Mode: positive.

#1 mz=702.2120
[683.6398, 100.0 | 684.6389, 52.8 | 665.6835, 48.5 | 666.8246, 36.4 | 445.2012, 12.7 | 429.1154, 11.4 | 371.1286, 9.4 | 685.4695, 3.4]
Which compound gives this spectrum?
Unknown. Retention time: 736 s.

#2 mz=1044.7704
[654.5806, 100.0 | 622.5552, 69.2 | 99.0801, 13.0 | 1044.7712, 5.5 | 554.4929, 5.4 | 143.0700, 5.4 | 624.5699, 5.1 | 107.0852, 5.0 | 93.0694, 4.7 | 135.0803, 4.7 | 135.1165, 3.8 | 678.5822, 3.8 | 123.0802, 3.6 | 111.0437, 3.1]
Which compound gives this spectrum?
Unknown. Retention time: 909 s.

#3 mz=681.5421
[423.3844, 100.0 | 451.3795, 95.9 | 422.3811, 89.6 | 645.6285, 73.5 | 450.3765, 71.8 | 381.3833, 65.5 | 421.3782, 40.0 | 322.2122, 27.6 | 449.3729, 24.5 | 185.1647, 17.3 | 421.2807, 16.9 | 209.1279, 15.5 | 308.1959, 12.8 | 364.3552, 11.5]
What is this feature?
No annotation. Retention time: 819 s.

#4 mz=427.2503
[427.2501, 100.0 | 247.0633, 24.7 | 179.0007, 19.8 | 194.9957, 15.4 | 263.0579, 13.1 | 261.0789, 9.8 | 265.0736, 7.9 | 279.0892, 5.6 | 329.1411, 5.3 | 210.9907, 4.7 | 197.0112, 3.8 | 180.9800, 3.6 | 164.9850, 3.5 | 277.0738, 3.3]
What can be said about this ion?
No annotation. Retention time: 824 s.

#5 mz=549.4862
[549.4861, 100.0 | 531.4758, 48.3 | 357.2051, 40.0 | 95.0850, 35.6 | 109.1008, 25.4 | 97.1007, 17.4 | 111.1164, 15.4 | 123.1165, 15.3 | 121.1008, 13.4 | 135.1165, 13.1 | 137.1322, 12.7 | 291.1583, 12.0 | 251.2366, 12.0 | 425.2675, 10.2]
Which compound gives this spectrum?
Composition C35H65O4+; not identified further. Retention time: 1127 s.
Assigned peaks: 549.4861 C35H65O4+ (precursor); 531.4758 C35H63O3+ loss of H2O; 251.2366 C17H31O+; 137.1322 C10H17+; 135.1165 C10H15+; 123.1165 C9H15+; 121.1008 C9H13+; 111.1164 C8H15+; 109.1008 C8H13+; 97.1007 C7H13+; 95.0850 C7H11+

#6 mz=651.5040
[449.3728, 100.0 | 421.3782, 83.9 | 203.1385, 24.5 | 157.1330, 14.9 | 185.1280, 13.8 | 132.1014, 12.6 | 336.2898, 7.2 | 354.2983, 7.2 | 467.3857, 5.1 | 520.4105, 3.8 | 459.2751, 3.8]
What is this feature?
Unassigned. Retention time: 782 s.

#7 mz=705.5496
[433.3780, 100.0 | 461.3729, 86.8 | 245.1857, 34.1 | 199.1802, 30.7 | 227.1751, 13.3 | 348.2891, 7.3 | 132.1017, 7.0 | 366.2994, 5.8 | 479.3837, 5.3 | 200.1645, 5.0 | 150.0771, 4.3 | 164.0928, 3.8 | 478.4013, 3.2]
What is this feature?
Not annotated. Retention time: 789 s.

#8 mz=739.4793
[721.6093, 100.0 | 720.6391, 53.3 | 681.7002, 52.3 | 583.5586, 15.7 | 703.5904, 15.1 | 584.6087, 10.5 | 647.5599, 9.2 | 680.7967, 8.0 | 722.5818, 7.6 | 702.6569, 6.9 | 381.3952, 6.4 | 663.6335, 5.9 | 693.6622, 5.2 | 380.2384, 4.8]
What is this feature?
Unknown. Retention time: 1009 s.

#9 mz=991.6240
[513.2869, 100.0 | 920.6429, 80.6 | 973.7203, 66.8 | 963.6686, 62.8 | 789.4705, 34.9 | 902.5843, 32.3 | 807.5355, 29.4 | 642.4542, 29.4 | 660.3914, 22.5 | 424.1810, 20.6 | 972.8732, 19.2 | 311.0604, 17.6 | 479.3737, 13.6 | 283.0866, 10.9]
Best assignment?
No annotation. Retention time: 857 s.

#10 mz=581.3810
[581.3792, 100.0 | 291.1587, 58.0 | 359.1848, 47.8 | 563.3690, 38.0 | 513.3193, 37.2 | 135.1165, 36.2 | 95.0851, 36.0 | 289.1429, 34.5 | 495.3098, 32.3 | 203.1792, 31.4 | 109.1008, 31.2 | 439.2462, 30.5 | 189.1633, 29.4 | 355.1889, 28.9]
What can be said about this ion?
Tentative composition C36H53O6+. Retention time: 747 s.
Assigned peaks: 581.3792 C36H53O6+ (precursor); 563.3690 C36H51O5+ loss of H2O; 513.3193 C31H45O6+ loss of C5H8; 495.3098 C31H43O5+ loss of C5H10O; 439.2462 C27H35O5+ loss of C9H18O; 359.1848 C21H27O5+; 355.1889 C22H27O4+; 291.1587 C17H23O4+; 289.1429 C17H21O4+; 203.1792 C15H23+; 189.1633 C14H21+; 135.1165 C10H15+; 109.1008 C8H13+; 95.0851 C7H11+

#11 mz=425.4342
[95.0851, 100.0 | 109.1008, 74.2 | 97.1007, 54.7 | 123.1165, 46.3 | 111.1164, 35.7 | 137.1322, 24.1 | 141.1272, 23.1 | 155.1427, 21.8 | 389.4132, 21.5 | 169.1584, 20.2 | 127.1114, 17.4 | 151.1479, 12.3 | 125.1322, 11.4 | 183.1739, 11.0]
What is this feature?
C28H57O2+; most likely C28H56O2 as [M+H]+. No structure assigned. Class: Fatty Acyls. Retention time: 1067 s.
Assigned peaks: 389.4132 C28H53+ loss of 2 H2O; 183.1739 C12H23O+; 169.1584 C11H21O+; 155.1427 C10H19O+; 151.1479 C11H19+; 141.1272 C9H17O+; 137.1322 C10H17+; 127.1114 C8H15O+; 125.1322 C9H17+; 123.1165 C9H15+; 111.1164 C8H15+; 109.1008 C8H13+; 97.1007 C7H13+; 95.0851 C7H11+

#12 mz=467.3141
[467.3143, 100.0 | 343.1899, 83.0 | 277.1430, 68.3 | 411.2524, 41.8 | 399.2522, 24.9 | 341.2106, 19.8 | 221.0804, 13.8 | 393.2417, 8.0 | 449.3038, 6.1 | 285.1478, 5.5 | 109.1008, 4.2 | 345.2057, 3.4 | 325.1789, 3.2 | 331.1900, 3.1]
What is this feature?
Tentative composition C30H43O4+. Possibly formed in the source. Retention time: 733 s.
Assigned peaks: 467.3143 C30H43O4+ (precursor); 449.3038 C30H41O3+ loss of H2O; 411.2524 C26H35O4+ loss of C4H8; 399.2522 C25H35O4+ loss of C5H8; 393.2417 C26H33O3+ loss of C4H10O; 345.2057 C21H29O4+ loss of C9H14; 343.1899 C21H27O4+ loss of C9H16; 341.2106 C22H29O3+ loss of C8H14O; 285.1478 C18H21O3+ loss of C12H22O; 277.1430 C16H21O4+ loss of C14H22; 221.0804 C12H13O4+; 109.1008 C8H13+

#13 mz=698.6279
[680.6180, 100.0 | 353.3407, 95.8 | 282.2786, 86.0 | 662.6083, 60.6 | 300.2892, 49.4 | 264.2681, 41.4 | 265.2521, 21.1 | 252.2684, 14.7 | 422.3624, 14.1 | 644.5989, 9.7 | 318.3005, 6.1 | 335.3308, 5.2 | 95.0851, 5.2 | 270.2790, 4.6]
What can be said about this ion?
C42H84NO6+; most likely C42H83NO6 as [M+H]+. No structure assigned. Class: Sphingolipids. Retention time: 1125 s.
Assigned peaks: 680.6180 C42H82NO5+ loss of H2O; 662.6083 C42H80NO4+ loss of 2 H2O; 644.5989 C42H78NO3+ loss of 3 H2O; 353.3407 C23H45O2+; 335.3308 C23H43O+; 318.3005 C18H40NO3+; 300.2892 C18H38NO2+; 282.2786 C18H36NO+; 270.2790 C17H36NO+; 265.2521 C18H33O+; 264.2681 C18H34N+; 252.2684 C17H34N+; 95.0851 C7H11+

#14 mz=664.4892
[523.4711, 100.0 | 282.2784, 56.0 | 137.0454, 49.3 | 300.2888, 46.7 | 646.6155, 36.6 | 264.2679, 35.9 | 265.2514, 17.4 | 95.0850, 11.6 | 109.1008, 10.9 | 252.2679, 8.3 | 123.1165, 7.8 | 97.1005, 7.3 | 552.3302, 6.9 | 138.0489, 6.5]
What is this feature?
Fragments are those of a phosphatidylethanolamine. Mass fits PE 30:0, C35H70NO8P, as [M+H]+. Retention time: 1113 s.
Assigned peaks: 523.4711 C33H63O4+ loss of C2H8NO4P; 300.2888 C18H38NO2+; 282.2784 C18H36NO+; 265.2514 C18H33O+; 264.2679 C18H34N+; 252.2679 C17H34N+; 123.1165 C9H15+; 109.1008 C8H13+; 97.1005 C7H13+; 95.0850 C7H11+

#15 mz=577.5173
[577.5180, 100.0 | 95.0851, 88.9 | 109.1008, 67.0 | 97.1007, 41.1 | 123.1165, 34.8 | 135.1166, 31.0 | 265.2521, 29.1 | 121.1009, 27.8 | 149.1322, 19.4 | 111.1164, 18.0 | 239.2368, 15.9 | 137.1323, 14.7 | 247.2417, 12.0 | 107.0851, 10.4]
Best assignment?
Composition C37H69O4+; not identified further. Retention time: 1065 s.
Assigned peaks: 577.5180 C37H69O4+ (precursor); 265.2521 C18H33O+; 247.2417 C18H31+; 239.2368 C16H31O+; 149.1322 C11H17+; 137.1323 C10H17+; 135.1166 C10H15+; 123.1165 C9H15+; 121.1009 C9H13+; 111.1164 C8H15+; 109.1008 C8H13+; 107.0851 C8H11+; 97.1007 C7H13+; 95.0851 C7H11+

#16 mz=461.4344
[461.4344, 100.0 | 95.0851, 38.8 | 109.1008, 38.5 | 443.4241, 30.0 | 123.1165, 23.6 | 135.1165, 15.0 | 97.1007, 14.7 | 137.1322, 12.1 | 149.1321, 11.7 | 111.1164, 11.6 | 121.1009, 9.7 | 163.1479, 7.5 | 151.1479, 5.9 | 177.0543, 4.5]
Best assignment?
Tentative composition C31H57O2+. Retention time: 790 s.
Assigned peaks: 461.4344 C31H57O2+ (precursor); 443.4241 C31H55O+ loss of H2O; 163.1479 C12H19+; 151.1479 C11H19+; 149.1321 C11H17+; 137.1322 C10H17+; 135.1165 C10H15+; 123.1165 C9H15+; 121.1009 C9H13+; 111.1164 C8H15+; 109.1008 C8H13+; 97.1007 C7H13+; 95.0851 C7H11+

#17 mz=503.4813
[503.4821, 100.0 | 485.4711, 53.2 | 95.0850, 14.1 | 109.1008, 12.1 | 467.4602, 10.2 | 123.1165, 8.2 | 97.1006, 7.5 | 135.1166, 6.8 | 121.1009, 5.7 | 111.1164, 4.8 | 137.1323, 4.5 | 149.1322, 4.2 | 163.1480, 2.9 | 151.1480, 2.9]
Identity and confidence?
Composition C34H63O2+; not identified further. Class: Fatty Acyls. Retention time: 791 s.
Assigned peaks: 503.4821 C34H63O2+ (precursor); 485.4711 C34H61O+ loss of H2O; 467.4602 C34H59+ loss of 2 H2O; 163.1480 C12H19+; 151.1480 C11H19+; 149.1322 C11H17+; 137.1323 C10H17+; 135.1166 C10H15+; 123.1165 C9H15+; 121.1009 C9H13+; 111.1164 C8H15+; 109.1008 C8H13+; 97.1006 C7H13+; 95.0850 C7H11+

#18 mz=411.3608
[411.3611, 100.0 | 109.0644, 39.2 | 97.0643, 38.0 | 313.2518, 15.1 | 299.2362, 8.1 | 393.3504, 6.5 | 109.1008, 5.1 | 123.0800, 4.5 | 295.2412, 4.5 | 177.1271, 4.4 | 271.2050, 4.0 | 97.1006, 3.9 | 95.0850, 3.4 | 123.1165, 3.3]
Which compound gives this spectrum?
C29H47O+; most likely C29H46O as [M+H]+. No structure assigned. Class: Steroids and steroid derivatives. Retention time: 1122 s.
Possible structures for C29H46O [M+H]+ (probability): Stigmasta-4,22-dien-3-one, CCC(C=CC(C)C1CCC2C3CCC4=CC(=O)CCC4(C)C3CCC12C)C(C)C: 21%; C=C(CCC(C)C1CCC2C3CCC4=CC(=O)CCC4(C)C3CCC12C)C(C)CC: 3%; something else: 76%
Assigned peaks: 411.3611 C29H47O+ (precursor); 393.3504 C29H45+ loss of H2O; 313.2518 C22H33O+ loss of C7H14; 299.2362 C21H31O+ loss of C8H16; 295.2412 C22H31+ loss of C7H16O; 271.2050 C19H27O+ loss of C10H20; 177.1271 C12H17O+; 123.1165 C9H15+; 123.0800 C8H11O+; 109.1008 C8H13+; 109.0644 C7H9O+; 97.1006 C7H13+; 97.0643 C6H9O+; 95.0850 C7H11+

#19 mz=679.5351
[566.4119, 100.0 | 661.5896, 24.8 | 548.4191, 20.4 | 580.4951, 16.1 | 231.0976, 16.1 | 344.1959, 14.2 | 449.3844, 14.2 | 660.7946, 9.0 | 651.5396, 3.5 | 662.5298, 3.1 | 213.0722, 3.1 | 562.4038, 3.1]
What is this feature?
Unassigned. Retention time: 833 s.

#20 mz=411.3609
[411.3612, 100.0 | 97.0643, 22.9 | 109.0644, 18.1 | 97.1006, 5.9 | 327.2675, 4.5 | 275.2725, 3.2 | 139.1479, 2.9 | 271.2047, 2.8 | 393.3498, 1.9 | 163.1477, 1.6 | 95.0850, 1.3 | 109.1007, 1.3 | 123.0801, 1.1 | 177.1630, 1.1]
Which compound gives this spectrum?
C29H47O+; most likely C29H46O as [M+H]+. No structure assigned. Class: Steroids and steroid derivatives. Retention time: 1177 s.
Possible structures for C29H46O [M+H]+ (probability): Stigmasta-4,22-dien-3-one, CCC(C=CC(C)C1CCC2C3CCC4=CC(=O)CCC4(C)C3CCC12C)C(C)C: 43%; C=C(C)C(C)(C)CCC(C)C1CCC2C3CCC4=CC(=O)CCC4(C)C3CCC12C: 4%; CCC(=CCC(C)C)C(C)C1CCC2C3CCC4=CC(=O)CCC4(C)C3CCC12C: 3%; something else: 50%
Assigned peaks: 411.3612 C29H47O+ (precursor); 393.3498 C29H45+ loss of H2O; 327.2675 C23H35O+ loss of C6H12; 275.2725 C20H35+ loss of C9H12O; 271.2047 C19H27O+ loss of C10H20; 177.1630 C13H21+; 163.1477 C12H19+; 139.1479 C10H19+; 123.0801 C8H11O+; 109.1007 C8H13+; 109.0644 C7H9O+; 97.1006 C7H13+; 97.0643 C6H9O+; 95.0850 C7H11+

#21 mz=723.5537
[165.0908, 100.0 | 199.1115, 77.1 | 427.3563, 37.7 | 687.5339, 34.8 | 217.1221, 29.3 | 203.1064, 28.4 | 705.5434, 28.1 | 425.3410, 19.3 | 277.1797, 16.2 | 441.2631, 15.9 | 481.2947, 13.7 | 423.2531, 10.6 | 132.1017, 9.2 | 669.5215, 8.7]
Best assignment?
C46H75O6+; most likely C46H74O6 as [M+H]+. No structure assigned. Retention time: 762 s.
Assigned peaks: 705.5434 C46H73O5+ loss of H2O; 687.5339 C46H71O4+ loss of 2 H2O; 669.5215 C46H69O3+ loss of 3 H2O; 481.2947 C30H41O5+; 441.2631 C27H37O5+; 427.3563 C29H47O2+; 425.3410 C29H45O2+; 423.2531 C27H35O4+; 277.1797 C17H25O3+; 217.1221 C14H17O2+; 203.1064 C13H15O2+; 199.1115 C14H15O+; 165.0908 C10H13O2+

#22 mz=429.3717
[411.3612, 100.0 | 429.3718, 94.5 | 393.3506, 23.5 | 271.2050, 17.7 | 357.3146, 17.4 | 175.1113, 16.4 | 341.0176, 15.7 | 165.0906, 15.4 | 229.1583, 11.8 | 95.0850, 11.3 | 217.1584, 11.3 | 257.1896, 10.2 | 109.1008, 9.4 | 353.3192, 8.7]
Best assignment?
C29H49O2+; most likely C29H48O2 as [M+H]+. No structure assigned. Retention time: 939 s.
Possible structures for C29H48O2 [M+H]+ (probability): CCC(CCC(C)C1CCC2C3C(=O)C=C4CC(O)CCC4(C)C3CCC12C)C(C)C: 12%; CCC(CCC(C)C1CCC2C3C(C=O)=C4CC(O)CCC4(C)C3CCC12C)C(C)C: 8%; Stigmastane-3,6-dione, CCC(CCC(C)C1CCC2C3CC(=O)C4CC(=O)CCC4(C)C3CCC12C)C(C)C: 4%; something else: 76%
Assigned peaks: 429.3718 C29H49O2+ (precursor); 411.3612 C29H47O+ loss of H2O; 393.3506 C29H45+ loss of 2 H2O; 357.3146 C25H41O+ loss of C4H8O; 353.3192 C26H41+ loss of C3H8O2; 271.2050 C19H27O+ loss of C10H22O; 257.1896 C18H25O+ loss of C11H24O; 229.1583 C16H21O+; 217.1584 C15H21O+; 175.1113 C12H15O+; 165.0906 C10H13O2+; 109.1008 C8H13+; 95.0850 C7H11+

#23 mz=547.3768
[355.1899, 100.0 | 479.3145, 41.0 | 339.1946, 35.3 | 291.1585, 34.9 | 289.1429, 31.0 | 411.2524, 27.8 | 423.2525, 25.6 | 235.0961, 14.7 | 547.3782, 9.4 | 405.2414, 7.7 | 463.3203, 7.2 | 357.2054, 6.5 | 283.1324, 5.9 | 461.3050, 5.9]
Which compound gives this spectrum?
Tentative composition C36H51O4+. Another ion of the same compound would help confirm this. Retention time: 735 s.
Assigned peaks: 547.3782 C36H51O4+ (precursor); 479.3145 C31H43O4+ loss of C5H8; 463.3203 C31H43O3+ loss of C5H8O; 461.3050 C31H41O3+ loss of C5H10O; 423.2525 C27H35O4+ loss of C9H16; 411.2524 C26H35O4+ loss of C10H16; 405.2414 C27H33O3+ loss of C9H18O; 357.2054 C22H29O4+ loss of C14H22; 355.1899 C22H27O4+ loss of C14H24; 339.1946 C22H27O3+; 291.1585 C17H23O4+; 289.1429 C17H21O4+; 283.1324 C18H19O3+; 235.0961 C13H15O4+

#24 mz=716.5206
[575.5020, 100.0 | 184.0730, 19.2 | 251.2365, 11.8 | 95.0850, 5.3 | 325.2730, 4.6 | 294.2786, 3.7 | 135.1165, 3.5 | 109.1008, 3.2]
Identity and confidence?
Composition C39H75NO8P+; not identified further. Class: Glycerophospholipids. Retention time: 1141 s.
Assigned peaks: 575.5020 C37H67O4+ loss of C2H8NO4P; 325.2730 C20H37O3+; 251.2365 C17H31O+; 184.0730 C5H15NO4P+; 95.0850 C7H11+

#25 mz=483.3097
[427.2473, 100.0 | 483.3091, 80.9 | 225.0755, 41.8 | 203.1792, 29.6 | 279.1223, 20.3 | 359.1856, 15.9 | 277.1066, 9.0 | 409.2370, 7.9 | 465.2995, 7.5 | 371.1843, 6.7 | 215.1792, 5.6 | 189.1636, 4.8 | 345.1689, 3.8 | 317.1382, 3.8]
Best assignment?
Tentative composition C30H43O5+. Possibly formed in the source. Retention time: 837 s.
Assigned peaks: 483.3091 C30H43O5+ (precursor); 465.2995 C30H41O4+ loss of H2O; 427.2473 C26H35O5+ loss of C4H8; 409.2370 C26H33O4+ loss of C4H10O; 371.1843 C22H27O5+ loss of C8H16; 359.1856 C21H27O5+ loss of C9H16; 279.1223 C15H19O5+; 277.1066 C15H17O5+; 225.0755 C11H13O5+; 215.1792 C16H23+; 203.1792 C15H23+; 189.1636 C14H21+

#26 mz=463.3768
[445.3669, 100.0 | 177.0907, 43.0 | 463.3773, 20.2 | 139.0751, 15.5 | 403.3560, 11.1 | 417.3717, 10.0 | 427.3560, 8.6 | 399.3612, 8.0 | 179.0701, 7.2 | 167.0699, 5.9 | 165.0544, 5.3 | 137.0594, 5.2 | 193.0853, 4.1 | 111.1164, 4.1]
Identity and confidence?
C29H51O4+; most likely C29H50O4 as [M+H]+. No structure assigned. Retention time: 961 s.
Possible structures for C29H50O4 [M+H]+ (probability): CC1=C(C)C(=O)C2(CCC(C)(O)CCCC(C)CCCC(C)CCCC(C)C)OC2(C)C1=O: 12%; Alpha-Tocospiro A, CC(=O)C1(O)C(C)=C(C)C(=O)C12CCC(C)(CCCC(C)CCCC(C)CCCC(C)C)O2: 11%; CC1=C(CCC(C)(O)CCCC(C)CCCC(C)CCCC(C)C)C(=O)C2(C)OC2(C)C1=O: 11%; CC(=O)C12OC(C)(CCCC(C)CCCC(C)CCCC(C)C)CCC1(O)C(=O)C(C)=C2C: 5%; CC1=C2CCC(C)(CCCC(C)CCCC(C)CCCC(C)C)OC23OC3(C)C(C)(O)C1=O: 3%; something else: 58%
Assigned peaks: 463.3773 C29H51O4+ (precursor); 445.3669 C29H49O3+ loss of H2O; 427.3560 C29H47O2+ loss of 2 H2O; 417.3717 C28H49O2+ loss of CH2O2; 403.3560 C27H47O2+ loss of C2H4O2; 399.3612 C28H47O+ loss of CH2O2 + H2O; 193.0853 C11H13O3+; 179.0701 C10H11O3+; 177.0907 C11H13O2+; 167.0699 C9H11O3+; 165.0544 C9H9O3+; 139.0751 C8H11O2+; 137.0594 C8H9O2+; 111.1164 C8H15+

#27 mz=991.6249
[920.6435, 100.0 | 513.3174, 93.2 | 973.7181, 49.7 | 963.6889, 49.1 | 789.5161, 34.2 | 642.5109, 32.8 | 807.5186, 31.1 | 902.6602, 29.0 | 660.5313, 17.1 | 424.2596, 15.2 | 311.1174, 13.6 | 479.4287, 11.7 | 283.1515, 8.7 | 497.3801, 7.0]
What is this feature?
Not annotated. Retention time: 821 s.

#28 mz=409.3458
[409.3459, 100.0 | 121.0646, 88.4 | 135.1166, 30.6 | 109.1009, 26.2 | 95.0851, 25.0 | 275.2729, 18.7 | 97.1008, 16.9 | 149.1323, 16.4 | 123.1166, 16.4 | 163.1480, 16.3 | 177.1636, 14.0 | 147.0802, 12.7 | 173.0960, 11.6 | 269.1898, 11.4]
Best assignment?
Composition C29H45O+; not identified further. Class: Steroids and steroid derivatives. Retention time: 985 s.
Assigned peaks: 409.3459 C29H45O+ (precursor); 275.2729 C20H35+ loss of C9H10O; 269.1898 C19H25O+ loss of C10H20; 177.1636 C13H21+; 173.0960 C12H13O+; 163.1480 C12H19+; 149.1323 C11H17+; 147.0802 C10H11O+; 135.1166 C10H15+; 123.1166 C9H15+; 121.0646 C8H9O+; 109.1009 C8H13+; 97.1008 C7H13+; 95.0851 C7H11+

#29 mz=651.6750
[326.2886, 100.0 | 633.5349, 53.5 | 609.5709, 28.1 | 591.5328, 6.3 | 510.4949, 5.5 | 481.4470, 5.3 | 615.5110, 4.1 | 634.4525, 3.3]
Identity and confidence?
No annotation. Retention time: 909 s.

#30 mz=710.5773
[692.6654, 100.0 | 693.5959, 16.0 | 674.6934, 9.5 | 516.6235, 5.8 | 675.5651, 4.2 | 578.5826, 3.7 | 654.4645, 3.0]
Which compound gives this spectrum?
Unassigned. Retention time: 849 s.

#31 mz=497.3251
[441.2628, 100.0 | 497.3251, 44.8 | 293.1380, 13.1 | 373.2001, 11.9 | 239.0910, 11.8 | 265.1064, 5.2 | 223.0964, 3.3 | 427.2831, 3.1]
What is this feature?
Formula only (level 4): ion C31H45O5+; adduct uncertain. Retention time: 870 s.
Assigned peaks: 497.3251 C31H45O5+ (precursor); 441.2628 C27H37O5+ loss of C4H8; 373.2001 C22H29O5+ loss of C9H16; 293.1380 C16H21O5+; 265.1064 C14H17O5+; 239.0910 C12H15O5+

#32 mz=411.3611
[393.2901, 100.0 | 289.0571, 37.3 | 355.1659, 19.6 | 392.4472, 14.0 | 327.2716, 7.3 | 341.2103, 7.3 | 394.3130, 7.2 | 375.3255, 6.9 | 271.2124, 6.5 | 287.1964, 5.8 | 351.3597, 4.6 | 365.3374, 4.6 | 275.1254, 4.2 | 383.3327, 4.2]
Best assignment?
No annotation. Retention time: 768 s.

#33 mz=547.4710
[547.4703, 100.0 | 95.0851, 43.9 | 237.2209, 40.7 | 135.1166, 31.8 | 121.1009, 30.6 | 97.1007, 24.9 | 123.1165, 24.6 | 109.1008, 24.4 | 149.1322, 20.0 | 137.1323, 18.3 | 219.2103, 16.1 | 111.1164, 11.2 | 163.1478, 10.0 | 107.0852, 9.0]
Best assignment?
Composition C35H63O4+; not identified further. Class: Glycerolipids. Retention time: 1047 s.
Assigned peaks: 547.4703 C35H63O4+ (precursor); 237.2209 C16H29O+; 219.2103 C16H27+; 163.1478 C12H19+; 149.1322 C11H17+; 137.1323 C10H17+; 135.1166 C10H15+; 123.1165 C9H15+; 121.1009 C9H13+; 111.1164 C8H15+; 109.1008 C8H13+; 107.0852 C8H11+; 97.1007 C7H13+; 95.0851 C7H11+

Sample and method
Source given for the study: soil microbial community
Acquired on: LTQ Orbitrap Velos Pro
Preparation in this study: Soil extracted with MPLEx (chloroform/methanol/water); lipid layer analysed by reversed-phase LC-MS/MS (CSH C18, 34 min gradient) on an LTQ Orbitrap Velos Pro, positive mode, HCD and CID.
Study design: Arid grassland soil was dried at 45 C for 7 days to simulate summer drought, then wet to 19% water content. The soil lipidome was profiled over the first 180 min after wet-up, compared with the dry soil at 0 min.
This injection: time: 10 min after wet-up; method: LC-MS/MS positive mode, reversed-phase lipidomics; material: arid grassland soil; treatment: rewetting with water to 19% gravimetric water
Data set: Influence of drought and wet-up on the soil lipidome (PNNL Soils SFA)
